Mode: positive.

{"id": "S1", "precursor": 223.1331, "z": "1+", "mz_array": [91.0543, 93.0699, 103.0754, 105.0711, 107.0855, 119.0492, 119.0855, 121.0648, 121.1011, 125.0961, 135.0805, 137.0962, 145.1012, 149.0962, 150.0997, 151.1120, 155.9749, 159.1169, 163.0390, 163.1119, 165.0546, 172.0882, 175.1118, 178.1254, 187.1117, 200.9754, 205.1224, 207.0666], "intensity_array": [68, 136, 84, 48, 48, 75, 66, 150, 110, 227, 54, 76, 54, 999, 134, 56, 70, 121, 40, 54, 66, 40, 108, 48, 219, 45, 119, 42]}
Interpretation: Ion formula C13H19O3+; adduct and structure open. Confidence 1.00. RT 114 s.
Peak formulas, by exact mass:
- 205.1224: C13H17O2+ loss of H2O
- 187.1117: C13H15O+ loss of 2 H2O
- 175.1118: C12H15O+ loss of CH4O2
- 165.0546: C9H9O3+ loss of C4H10
- 163.1119: C11H15O+ loss of C2H4O2
- 159.1169: C12H15+ loss of CH2O2 + H2O
- 151.1120: C10H15O+ loss of C3H4O2
- 149.0962: C10H13O+ loss of C3H6O2
- 145.1012: C11H13+ loss of C2H6O3
- 137.0962: C9H13O+ loss of C4H6O2
- 135.0805: C9H11O+ loss of C4H8O2
- 125.0961: C8H13O+ loss of C5H6O2
- 121.0648: C8H9O+ loss of C5H10O2
- 119.0855: C9H11+ loss of C4H8O3
- 119.0492: C8H7O+ loss of C5H12O2
- 107.0855: C8H11+ loss of C5H8O3
- 103.0754: C5H11O2+ loss of C8H8O
- 93.0699: C7H9+ loss of C6H10O3
- 91.0543: C7H7+ loss of C6H12O3

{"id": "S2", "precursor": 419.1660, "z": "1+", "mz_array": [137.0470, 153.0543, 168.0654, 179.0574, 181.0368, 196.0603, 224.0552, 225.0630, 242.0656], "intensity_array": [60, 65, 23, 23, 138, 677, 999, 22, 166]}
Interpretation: Ion C17H27N2O10+, likely [M+NH4]+ of C17H23NO10; structure open. Confidence 0.98. RT 119 s.
Peak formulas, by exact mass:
- 242.0656: C10H12NO6+ loss of C7H15NO4
- 224.0552: C10H10NO5+ loss of C7H17NO5
- 196.0603: C9H10NO4+
- 181.0368: C8H7NO4+•
- 153.0543: C8H9O3+

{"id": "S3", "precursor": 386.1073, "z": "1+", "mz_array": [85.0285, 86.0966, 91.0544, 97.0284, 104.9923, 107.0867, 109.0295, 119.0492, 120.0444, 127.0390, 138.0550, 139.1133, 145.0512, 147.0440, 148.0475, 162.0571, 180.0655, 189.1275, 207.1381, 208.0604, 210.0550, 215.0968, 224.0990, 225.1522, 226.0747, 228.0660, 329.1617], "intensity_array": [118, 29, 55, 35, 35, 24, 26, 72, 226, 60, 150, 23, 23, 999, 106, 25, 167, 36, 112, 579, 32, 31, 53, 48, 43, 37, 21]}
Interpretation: Ion formula C16H20NO10+; adduct and structure open. Confidence 0.99. RT 133 s.
Peak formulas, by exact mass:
- 208.0604: C10H10NO4+ loss of C6H10O6
- 207.1381: C13H19O2+ loss of C3HNO8
- 180.0655: C9H10NO3+
- 147.0440: C9H7O2+
- 127.0390: C6H7O3+
- 119.0492: C8H7O+
- 91.0544: C7H7+
- 85.0285: C4H5O2+

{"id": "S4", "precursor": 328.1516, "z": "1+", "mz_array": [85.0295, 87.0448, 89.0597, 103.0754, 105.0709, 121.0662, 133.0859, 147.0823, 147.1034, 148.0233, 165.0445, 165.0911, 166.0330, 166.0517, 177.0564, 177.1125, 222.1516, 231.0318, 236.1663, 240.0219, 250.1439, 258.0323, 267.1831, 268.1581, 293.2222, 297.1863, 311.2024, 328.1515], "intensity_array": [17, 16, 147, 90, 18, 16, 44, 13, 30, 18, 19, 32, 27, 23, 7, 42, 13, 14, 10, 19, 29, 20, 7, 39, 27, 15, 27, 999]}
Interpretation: Ion C17H23NNaO4+, likely [M+Na]+ of C17H23NO4; structure open. Likely class: Cinnamic acids and derivatives. Another ion of the same compound would help confirm this. Confidence 0.90. RT 128 s.
Peak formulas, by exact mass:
- 328.1515: precursor
- 250.1439: C14H20NO3+ loss of C3H3NaO
- 165.0911: C10H13O2+ loss of C7H10NNaO2
- 147.1034: C10H13N+•
- 103.0754: C5H11O2+
- 87.0448: C4H7O2+

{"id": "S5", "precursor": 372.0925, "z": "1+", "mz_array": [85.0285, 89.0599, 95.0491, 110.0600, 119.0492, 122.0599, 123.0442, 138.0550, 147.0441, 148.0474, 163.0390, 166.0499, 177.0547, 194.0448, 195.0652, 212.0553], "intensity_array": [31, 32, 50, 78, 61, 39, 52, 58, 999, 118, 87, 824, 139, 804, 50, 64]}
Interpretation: Ion C15H18NO10+, likely [M+H]+ of C15H17NO10; structure open. Confidence 0.97. RT 116 s.
Possible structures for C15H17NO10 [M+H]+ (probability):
- COc1ccc2c(c1)OC(OC1OC(CO)C(O)C(O)C1=O)C(=O)N2O (in silico), p=11%
- none of these, p=89%
Peak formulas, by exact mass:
- 212.0553: C9H10NO5+ loss of C6H8O5
- 195.0652: C10H11O4+ loss of C5H7NO6
- 194.0448: C9H8NO4+ loss of C6H10O6
- 177.0547: C10H9O3+ loss of C5H9NO7
- 166.0499: C8H8NO3+
- 163.0390: C9H7O3+
- 147.0441: C9H7O2+
- 138.0550: C7H8NO2+
- 123.0442: C7H7O2+
- 119.0492: C8H7O+
- 110.0600: C6H8NO+
- 95.0491: C6H7O+

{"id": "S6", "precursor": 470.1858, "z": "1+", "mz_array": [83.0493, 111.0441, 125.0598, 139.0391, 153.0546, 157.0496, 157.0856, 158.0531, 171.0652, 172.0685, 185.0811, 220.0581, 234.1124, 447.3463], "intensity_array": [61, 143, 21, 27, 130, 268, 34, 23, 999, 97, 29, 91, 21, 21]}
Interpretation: Ion C18H32NO13+, likely [M+NH4]+ of C18H28O13; structure open. Confidence 0.91. RT 123 s.
Peak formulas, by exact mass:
- 171.0652: C8H11O4+
- 157.0496: C7H9O4+
- 153.0546: C8H9O3+
- 111.0441: C6H7O2+
- 83.0493: C5H7O+

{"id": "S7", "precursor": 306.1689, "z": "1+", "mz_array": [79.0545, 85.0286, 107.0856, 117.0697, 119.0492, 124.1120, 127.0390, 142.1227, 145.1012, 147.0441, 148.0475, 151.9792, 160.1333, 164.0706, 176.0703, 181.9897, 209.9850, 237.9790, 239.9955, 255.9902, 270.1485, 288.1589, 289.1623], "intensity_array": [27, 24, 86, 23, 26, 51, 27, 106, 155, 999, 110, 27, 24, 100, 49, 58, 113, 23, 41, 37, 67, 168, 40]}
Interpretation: Ion C17H24NO4+, likely [M+H]+ of C17H23NO4; structure open. Likely class: Cinnamic acids and derivatives. Confidence 0.97. RT 128 s.
Possible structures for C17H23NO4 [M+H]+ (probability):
- O=C(C=Cc1ccc(O)cc1)NCCC1(O)CCC(O)CC1 (in silico), p=12%
- none of these, p=88%
Peak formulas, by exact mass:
- 288.1589: C17H22NO3+ loss of H2O
- 270.1485: C17H20NO2+ loss of 2 H2O
- 176.0703: C10H10NO2+ loss of C7H14O2
- 164.0706: C9H10NO2+ loss of C8H14O2
- 147.0441: C9H7O2+ loss of C8H17NO2
- 145.1012: C11H13+ loss of C6H11NO4
- 142.1227: C8H16NO+ loss of C9H8O3
- 124.1120: C8H14N+ loss of C9H10O4
- 107.0856: C8H11+ loss of C9H13NO4

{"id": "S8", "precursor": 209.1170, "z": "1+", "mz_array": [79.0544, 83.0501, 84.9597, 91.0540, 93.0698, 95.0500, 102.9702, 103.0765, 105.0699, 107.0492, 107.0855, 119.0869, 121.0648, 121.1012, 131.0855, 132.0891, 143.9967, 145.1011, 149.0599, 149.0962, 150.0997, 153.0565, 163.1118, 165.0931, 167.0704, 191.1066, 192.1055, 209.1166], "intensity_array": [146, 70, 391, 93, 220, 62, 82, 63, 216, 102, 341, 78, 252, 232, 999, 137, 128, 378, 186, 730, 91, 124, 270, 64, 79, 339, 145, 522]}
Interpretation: Ion formula C12H17O3+; adduct and structure open. Confidence 1.00. RT 110 s.
Possible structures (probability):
- 12-hydroxyjasmonic acid, O=C(O)CC1CCC(=O)C1CC=CCCO as [M+H-H2O]+, p=8%
- 4'-hydroxyjasmonic acid, CC(O)C=CCC1C(=O)CCC1CC(=O)O as [M+H-H2O]+, p=4%
- 2-[4-oxo-5-[(Z)-pent-2-enyl]cyclopent-2-en-1-yl]acetic acid, CCC=CCC1C(=O)C=CC1CC(=O)O as [M+H]+, p=4%
- none of these, p=84%
Peak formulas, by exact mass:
- 209.1166: precursor
- 191.1066: C12H15O2+ loss of H2O
- 167.0704: C9H11O3+ loss of C3H6
- 163.1118: C11H15O+ loss of CH2O2
- 149.0962: C10H13O+ loss of C2H4O2
- 149.0599: C9H9O2+ loss of C3H8O
- 145.1011: C11H13+ loss of CH2O2 + H2O
- 131.0855: C10H11+ loss of C2H6O3
- 121.0648: C8H9O+ loss of C4H8O2
- 107.0855: C8H11+ loss of C4H6O3
- 107.0492: C7H7O+ loss of C5H10O2
- 105.0699: C8H9+ loss of C4H8O3
- 95.0500: C6H7O+ loss of C6H10O2
- 93.0698: C7H9+ loss of C5H8O3
- 91.0540: C7H7+ loss of C5H10O3
- 83.0501: C5H7O+ loss of C7H10O2
- 79.0544: C6H7+ loss of C6H10O3

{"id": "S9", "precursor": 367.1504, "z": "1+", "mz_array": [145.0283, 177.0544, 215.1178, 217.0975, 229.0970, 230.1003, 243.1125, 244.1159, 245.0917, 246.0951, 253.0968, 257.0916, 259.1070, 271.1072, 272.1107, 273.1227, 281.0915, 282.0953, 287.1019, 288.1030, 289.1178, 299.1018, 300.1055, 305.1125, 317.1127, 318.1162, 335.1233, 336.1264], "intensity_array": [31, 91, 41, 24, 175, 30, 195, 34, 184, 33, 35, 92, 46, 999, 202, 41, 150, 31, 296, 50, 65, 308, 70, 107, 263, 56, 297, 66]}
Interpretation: Ion C17H23N2O7+, likely [M+H]+ of C17H22N2O7; structure open. Confidence 0.97. RT 110 s.
Peak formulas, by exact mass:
- 335.1233: C16H19N2O6+ loss of CH4O
- 317.1127: C16H17N2O5+ loss of CH6O2
- 305.1125: C15H17N2O5+ loss of C2H6O2
- 299.1018: C16H15N2O4+ loss of CH8O3
- 289.1178: C15H17N2O4+ loss of C2H6O3
- 287.1019: C15H15N2O4+ loss of C2H8O3
- 281.0915: C16H13N2O3+ loss of CH10O4
- 273.1227: C15H17N2O3+ loss of C2H6O4
- 271.1072: C15H15N2O3+ loss of C2H8O4
- 259.1070: C14H15N2O3+ loss of C3H8O4
- 257.0916: C14H13N2O3+ loss of C3H10O4
- 245.0917: C13H13N2O3+ loss of C4H10O4
- 243.1125: C14H15N2O2+ loss of C3H8O5
- 229.0970: C13H13N2O2+ loss of C4H10O5
- 215.1178: C13H15N2O+ loss of C4H8O6
- 177.0544: C10H9O3+ loss of C7H14N2O4

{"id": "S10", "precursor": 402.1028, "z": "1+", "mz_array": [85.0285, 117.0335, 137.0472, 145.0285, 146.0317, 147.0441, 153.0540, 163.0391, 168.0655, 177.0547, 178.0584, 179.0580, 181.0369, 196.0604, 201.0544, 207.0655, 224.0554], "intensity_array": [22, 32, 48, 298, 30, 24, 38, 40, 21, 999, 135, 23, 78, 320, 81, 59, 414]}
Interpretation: Ion formula C16H20NO11+; adduct and structure open. Confidence 0.96. RT 124 s.
Peak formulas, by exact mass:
- 224.0554: C10H10NO5+ loss of C6H10O6
- 207.0655: C11H11O4+ loss of C5H9NO7
- 201.0544: C12H9O3+
- 196.0604: C9H10NO4+
- 177.0547: C10H9O3+
- 163.0391: C9H7O3+
- 145.0285: C9H5O2+

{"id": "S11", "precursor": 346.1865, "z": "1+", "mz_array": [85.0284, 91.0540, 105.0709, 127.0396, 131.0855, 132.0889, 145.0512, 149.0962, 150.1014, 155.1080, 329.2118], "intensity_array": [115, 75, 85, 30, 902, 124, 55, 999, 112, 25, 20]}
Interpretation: Ion C16H28NO7+, likely [M+NH4]+ of C16H24O7; structure open. Confidence 0.98. RT 116 s.
Peak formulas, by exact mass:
- 149.0962: C10H13O+ loss of C6H15NO6
- 131.0855: C10H11+
- 91.0540: C7H7+
- 85.0284: C4H5O2+

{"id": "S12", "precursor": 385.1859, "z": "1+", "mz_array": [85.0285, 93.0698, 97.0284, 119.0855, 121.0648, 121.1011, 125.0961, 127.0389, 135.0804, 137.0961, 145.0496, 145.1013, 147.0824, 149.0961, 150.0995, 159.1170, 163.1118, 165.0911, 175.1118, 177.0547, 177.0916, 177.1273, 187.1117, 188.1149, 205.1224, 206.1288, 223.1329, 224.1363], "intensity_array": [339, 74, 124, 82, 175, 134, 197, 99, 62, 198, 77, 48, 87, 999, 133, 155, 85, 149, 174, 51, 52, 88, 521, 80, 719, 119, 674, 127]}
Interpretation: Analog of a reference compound (CC(=O)CCC1=C(C)C(OC2OC(CO)C(O)C(O)C2O)C(O)CC1(C)C); mass difference -4.0313, -H4. Ion C19H29O8+, neutral C19H28O8. Treat the relationship as a lead only. RT 113 s.
Peak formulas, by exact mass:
- 223.1329: C13H19O3+ loss of C6H10O5
- 205.1224: C13H17O2+ loss of C6H12O6
- 187.1117: C13H15O+ loss of C6H14O7
- 177.1273: C12H17O+
- 159.1170: C12H15+
- 149.0961: C10H13O+
- 145.1013: C11H13+
- 137.0961: C9H13O+
- 135.0804: C9H11O+
- 127.0389: C6H7O3+
- 125.0961: C8H13O+
- 121.0648: C8H9O+
- 119.0855: C9H11+
- 97.0284: C5H5O2+
- 93.0698: C7H9+
- 85.0285: C4H5O2+

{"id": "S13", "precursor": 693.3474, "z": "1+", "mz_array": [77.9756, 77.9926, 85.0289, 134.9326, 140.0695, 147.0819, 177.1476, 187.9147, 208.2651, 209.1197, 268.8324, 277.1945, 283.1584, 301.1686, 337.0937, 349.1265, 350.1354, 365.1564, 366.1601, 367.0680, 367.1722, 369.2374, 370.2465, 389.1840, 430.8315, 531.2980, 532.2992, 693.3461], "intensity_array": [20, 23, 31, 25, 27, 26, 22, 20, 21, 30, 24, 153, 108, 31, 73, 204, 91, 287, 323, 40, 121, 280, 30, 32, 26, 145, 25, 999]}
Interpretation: No confident match or formula. RT 127 s.

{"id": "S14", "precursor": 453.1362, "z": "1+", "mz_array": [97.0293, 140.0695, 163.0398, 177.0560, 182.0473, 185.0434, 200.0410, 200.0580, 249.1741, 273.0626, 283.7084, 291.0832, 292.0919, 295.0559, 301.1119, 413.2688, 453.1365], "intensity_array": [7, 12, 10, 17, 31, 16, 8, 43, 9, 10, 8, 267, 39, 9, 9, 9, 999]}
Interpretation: Ion C19H26NaO11+, likely [M+Na]+ of C19H26O11; structure open. Confidence 0.94. RT 111 s.
Peak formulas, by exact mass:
- 453.1365: precursor
- 292.0919: C13H17NaO6+•
- 291.0832: C13H16NaO6+ loss of C6H10O5
- 185.0434: C8H9O5+

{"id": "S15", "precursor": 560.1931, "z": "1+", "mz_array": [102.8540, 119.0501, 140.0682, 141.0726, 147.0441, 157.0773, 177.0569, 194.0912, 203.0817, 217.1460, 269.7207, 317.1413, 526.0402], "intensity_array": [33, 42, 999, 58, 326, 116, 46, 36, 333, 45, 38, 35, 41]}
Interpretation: Not annotated. RT 113 s.

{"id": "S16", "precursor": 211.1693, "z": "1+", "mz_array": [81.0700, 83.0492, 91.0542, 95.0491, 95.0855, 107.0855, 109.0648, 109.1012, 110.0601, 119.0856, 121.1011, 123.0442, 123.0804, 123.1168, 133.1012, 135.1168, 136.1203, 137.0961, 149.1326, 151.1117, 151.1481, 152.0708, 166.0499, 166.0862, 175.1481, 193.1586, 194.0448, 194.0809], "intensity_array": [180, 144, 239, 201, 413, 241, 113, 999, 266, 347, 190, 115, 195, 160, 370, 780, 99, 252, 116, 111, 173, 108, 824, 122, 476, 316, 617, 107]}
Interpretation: Ion C13H23O2+, likely [M+H]+ of C13H22O2; structure open. Confidence 0.95. RT 135 s.
Peak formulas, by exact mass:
- 193.1586: C13H21O+ loss of H2O
- 175.1481: C13H19+ loss of 2 H2O
- 151.1481: C11H19+ loss of C2H4O2
- 151.1117: C10H15O+ loss of C3H8O
- 149.1326: C11H17+ loss of C2H6O2
- 137.0961: C9H13O+ loss of C4H10O
- 135.1168: C10H15+ loss of C3H8O2
- 123.1168: C9H15+ loss of C4H8O2
- 123.0804: C8H11O+ loss of C5H12O
- 109.1012: C8H13+ loss of C5H10O2
- 109.0648: C7H9O+ loss of C6H14O
- 107.0855: C8H11+ loss of C5H12O2
- 95.0855: C7H11+ loss of C6H12O2
- 95.0491: C6H7O+ loss of C7H16O
- 91.0542: C7H7+ loss of C6H16O2
- 83.0492: C5H7O+ loss of C8H16O
- 81.0700: C6H9+ loss of C7H14O2

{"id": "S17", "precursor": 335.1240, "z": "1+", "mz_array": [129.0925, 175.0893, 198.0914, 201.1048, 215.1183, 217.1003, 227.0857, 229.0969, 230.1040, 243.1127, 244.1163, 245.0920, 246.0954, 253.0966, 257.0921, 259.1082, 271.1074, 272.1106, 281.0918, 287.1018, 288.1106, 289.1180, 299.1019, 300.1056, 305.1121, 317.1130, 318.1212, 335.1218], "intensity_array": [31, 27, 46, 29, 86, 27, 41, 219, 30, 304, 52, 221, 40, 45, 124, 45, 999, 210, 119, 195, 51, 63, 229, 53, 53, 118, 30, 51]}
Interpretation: Ion formula C16H19N2O6+; adduct and structure open. Confidence 0.99. RT 110 s.
Peak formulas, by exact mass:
- 335.1218: precursor
- 317.1130: C16H17N2O5+ loss of H2O
- 305.1121: C15H17N2O5+ loss of CH2O
- 299.1019: C16H15N2O4+ loss of 2 H2O
- 289.1180: C15H17N2O4+ loss of CH2O2
- 287.1018: C15H15N2O4+ loss of CH4O2
- 281.0918: C16H13N2O3+ loss of 3 H2O
- 271.1074: C15H15N2O3+ loss of CH2O2 + H2O
- 259.1082: C14H15N2O3+ loss of C2H4O3
- 257.0921: C14H13N2O3+ loss of C2H6O3
- 253.0966: C15H13N2O2+ loss of CH6O4
- 245.0920: C13H13N2O3+ loss of C3H6O3
- 243.1127: C14H15N2O2+ loss of C2H4O4
- 229.0969: C13H13N2O2+ loss of C3H6O4
- 215.1183: C13H15N2O+ loss of C3H4O5
- 198.0914: C13H12NO+ loss of C3H7NO5

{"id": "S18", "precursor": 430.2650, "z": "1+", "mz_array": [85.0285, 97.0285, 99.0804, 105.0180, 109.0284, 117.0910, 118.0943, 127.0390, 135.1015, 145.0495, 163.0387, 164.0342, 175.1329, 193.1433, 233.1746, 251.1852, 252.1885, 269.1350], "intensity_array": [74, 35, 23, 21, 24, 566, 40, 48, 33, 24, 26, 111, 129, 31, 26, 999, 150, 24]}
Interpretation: Ion C18H40NO10+, likely [M+NH4]+ of C18H36O10; structure open. Confidence 0.98. RT 129 s.
Peak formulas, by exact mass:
- 251.1852: C12H27O5+ loss of C6H13NO5
- 175.1329: C9H19O3+
- 164.0342: C8H6NO3+
- 127.0390: C6H7O3+
- 117.0910: C6H13O2+
- 85.0285: C4H5O2+

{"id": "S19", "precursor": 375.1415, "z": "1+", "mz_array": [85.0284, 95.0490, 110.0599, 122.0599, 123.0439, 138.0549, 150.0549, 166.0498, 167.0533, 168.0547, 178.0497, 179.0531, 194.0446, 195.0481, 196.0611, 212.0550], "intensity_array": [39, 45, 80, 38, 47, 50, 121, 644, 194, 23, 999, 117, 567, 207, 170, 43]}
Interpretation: Ion C15H23N2O9+, likely [M+NH4]+ of C15H19NO9; structure open. Confidence 0.96. RT 117 s.
Possible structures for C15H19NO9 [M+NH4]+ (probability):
- HMBOA + O-Hex, COc1ccc2c(c1)OC(OC1OC(CO)C(O)C(O)C1O)C(=O)N2, p=40%
- COc1ccc2c(c1)OC(C1OC(CO)C(O)C(O)C1O)C(=O)N2O, p=3%
- none of these, p=57%
Peak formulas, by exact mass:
- 212.0550: C9H10NO5+ loss of C6H13NO4
- 196.0611: C9H10NO4+ loss of C6H13NO5
- 194.0446: C9H8NO4+ loss of C6H15NO5
- 178.0497: C9H8NO3+ loss of C6H15NO6
- 166.0498: C8H8NO3+
- 150.0549: C8H8NO2+
- 138.0549: C7H8NO2+
- 123.0439: C7H7O2+
- 110.0599: C6H8NO+
- 95.0490: C6H7O+

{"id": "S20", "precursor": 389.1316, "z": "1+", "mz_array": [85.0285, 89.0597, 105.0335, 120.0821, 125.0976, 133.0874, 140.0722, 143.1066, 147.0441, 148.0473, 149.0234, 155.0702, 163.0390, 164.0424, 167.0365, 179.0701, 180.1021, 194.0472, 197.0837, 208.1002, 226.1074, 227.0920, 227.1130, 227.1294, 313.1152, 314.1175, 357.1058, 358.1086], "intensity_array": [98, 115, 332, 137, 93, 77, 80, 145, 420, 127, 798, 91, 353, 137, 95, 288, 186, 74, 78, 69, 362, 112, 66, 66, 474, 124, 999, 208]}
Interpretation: Ion C17H22N2NaO7+, likely [M+Na]+ of C17H22N2O7; structure open. Another ion of the same compound would help confirm this. Confidence 0.92. RT 111 s.
Peak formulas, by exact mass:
- 357.1058: C16H18N2NaO6+ loss of CH4O
- 313.1152: C15H18N2NaO4+ loss of C2H4O3
- 227.0920: C11H15O5+ loss of C6H7N2NaO2
- 226.1074: C11H16NO4+ loss of C6H6NNaO3
- 180.1021: C10H14NO2+
- 179.0701: C10H11O3+
- 163.0390: C9H7O3+
- 155.0702: C8H11O3+
- 149.0234: C8H5O3+
- 147.0441: C9H7O2+
- 143.1066: C8H15O2+
- 105.0335: C7H5O+
- 89.0597: C4H9O2+
- 85.0285: C4H5O2+

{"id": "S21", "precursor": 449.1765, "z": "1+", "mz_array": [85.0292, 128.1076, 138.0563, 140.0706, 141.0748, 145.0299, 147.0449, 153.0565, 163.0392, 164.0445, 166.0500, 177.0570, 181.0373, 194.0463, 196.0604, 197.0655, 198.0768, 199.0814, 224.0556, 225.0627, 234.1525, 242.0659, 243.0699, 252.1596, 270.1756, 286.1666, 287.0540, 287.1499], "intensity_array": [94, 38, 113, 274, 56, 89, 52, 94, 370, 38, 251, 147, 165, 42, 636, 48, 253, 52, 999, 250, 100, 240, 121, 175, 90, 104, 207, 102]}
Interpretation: Not annotated. RT 123 s.

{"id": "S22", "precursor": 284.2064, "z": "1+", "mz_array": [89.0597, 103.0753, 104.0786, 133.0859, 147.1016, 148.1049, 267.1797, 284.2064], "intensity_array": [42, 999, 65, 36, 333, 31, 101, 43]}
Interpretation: Ion C12H30NO6+, likely [M+NH4]+ of C12H26O6; structure open. Likely class: Organooxygen compounds. Confidence 0.99. RT 131 s.
Possible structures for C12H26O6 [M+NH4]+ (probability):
- 2,5,8,11,14,17-Hexaoxaoctadecane, COCCOCCOCCOCCOCCOC, p=30%
- COCCOCCOCCOCCOCCCO, p=13%
- COCCOCCOCCOCCOCC(C)O, p=4%
- none of these, p=53%
Peak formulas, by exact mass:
- 284.2064: precursor
- 267.1797: C12H27O6+ loss of NH3
- 147.1016: C7H15O3+ loss of C5H15NO3
- 103.0753: C5H11O2+ loss of C7H19NO4
- 89.0597: C4H9O2+ loss of C8H21NO4

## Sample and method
Source: Zea mays with Bacillus subtilis
Acquired on: Q-Exactive
Preparation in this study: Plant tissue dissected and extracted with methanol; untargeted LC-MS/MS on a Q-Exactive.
This injection: treatment: Bacillus subtilis inoculation; extract: methanol; material: corn plant tissue
Title: Corn-Bacillus Interaction V
Accession: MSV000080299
